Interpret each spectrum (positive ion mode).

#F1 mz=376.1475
# strong (>20%)
123.024	165.071	376.147 [C21H24ClFNO2+ precursor]
# weak (<20%)
81.070	85.065	107.086	125.096 [C8H13O+]	133.101	153.091 [C9H13O2+]	155.107	166.075	358.136
Annotation: Composition C21H24ClFNO2+; not identified further. Likely class: Organooxygen compounds. (p = 0.99). Retention 3.6 min.

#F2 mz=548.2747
# strong (>20%)
120.966	195.003 [C3H9NaO6P+]	487.222	505.233 [C25H39NaO7P+]	506.235
# weak (<20%)
81.070 [C6H9+]	91.055 [C7H7+]	104.108 [C5H14NO+]	105.070 [C8H9+]	131.086 [C10H11+]	133.101 [C10H13+]	145.998 [C2H6NNaO3P+]	164.009 [C2H8NNaO4P+]	176.993 [C3H7NaO5P+]	184.073	407.256 [C25H36NaO3+]	425.266	548.278 [C27H44NNaO7P+ precursor]
Annotation: Composition C27H44NNaO7P+; not identified further. Likely class: Glycerophospholipids. (p = 0.96). Retention 5.1 min.

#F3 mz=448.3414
# strong (>20%)
60.082 [C3H10N+]	85.029 [C4H5O2+]	448.341 [C27H46NO4+ precursor]
# weak (<20%)
67.055 [C5H7+]	69.071 [C5H9+]	79.055 [C6H7+]	81.071 [C6H9+]	86.032	93.070 [C7H9+]	95.086 [C7H11+]	109.102 [C8H13+]	121.101 [C9H13+]	133.101 [C10H13+]	157.050 [C7H9O4+]	177.163 [C13H21+]	191.191	193.875	390.690
Annotation: Composition C27H46NO4+; not identified further. Likely class: Fatty Acyls. (p = 1.00). Retention 5.3 min.

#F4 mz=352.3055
# strong (>20%)
71.086 [C5H11+]	85.102 [C6H13+]	89.060	133.086	195.123 [C8H19O5+]	335.279
# weak (<20%)
57.071 [C4H9+]	59.061	73.065 [C4H9O+]	80.949	87.045 [C4H7O2+]	90.064	90.977	91.888	107.071 [C4H11O3+]	134.090	177.112	336.282
Annotation: Ion C18H42NO5+, likely [M+NH4]+ of C18H38O5; structure open. Likely class: Organooxygen compounds. (p = 0.94). Retention 5.4 min.
Structure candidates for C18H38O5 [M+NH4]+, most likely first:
  2-[2-[2-(2-decoxyethoxy)ethoxy]ethoxy]ethanol, CCCCCCCCCCOCCOCCOCCOCCO (0.37)
  2-[2-[2-[2-(8-methylnonoxy)ethoxy]ethoxy]ethoxy]ethanol, CC(C)CCCCCCCOCCOCCOCCOCCO (0.05)
  other (0.58)

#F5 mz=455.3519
# strong (>20%)
189.164 [C14H21+]	207.174 [C14H23O+]	229.159 [C16H21O+]	233.154 [C15H21O2+]	247.169 [C16H23O2+]	455.352 [C30H47O3+ precursor]
# weak (<20%)
57.071 [C4H9+]	89.060	119.086 [C9H11+]	133.086	133.101 [C10H13+]	135.117 [C10H15+]	208.178	215.143 [C15H19O+]	230.162	231.174 [C16H23O+]	437.341	438.344
Annotation: Best ion formula, uncertain: C30H47O3+. (p = 0.76). Retention 6.3 min.

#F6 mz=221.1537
# strong (>20%)
161.133 [C12H17+]	221.154 [C14H21O2+ precursor]
# weak (<20%)
67.055 [C5H7+]	80.948	81.071 [C6H9+]	91.888	93.070 [C7H9+]	95.086 [C7H11+]	107.086 [C8H11+]	112.967	119.086 [C9H11+]	121.101 [C9H13+]	140.962	149.023	163.148 [C12H19+]	175.148 [C13H19+]	185.133 [C14H17+]	203.143 [C14H19O+]
Annotation: Composition C14H21O2+; not identified further. (p = 1.00). Retention 6.6 min.

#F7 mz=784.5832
# strong (>20%)
86.097 [C5H12N+]	146.982 [C2H5NaO4P+]	184.073
# weak (<20%)
57.071 [C4H9+]	69.071	71.086	81.071 [C6H9+]	83.086	87.100	95.086 [C7H11+]	125.000	185.077
Annotation: Composition C42H84NNaO8P+; not identified further. Likely class: Glycerophospholipids. (p = 0.95). Retention 8.3 min.

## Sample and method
Source: Homo sapiens
Instrument: Q Exactive
Study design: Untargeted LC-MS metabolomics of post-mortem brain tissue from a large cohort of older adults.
This injection: material: brain tissue
Study: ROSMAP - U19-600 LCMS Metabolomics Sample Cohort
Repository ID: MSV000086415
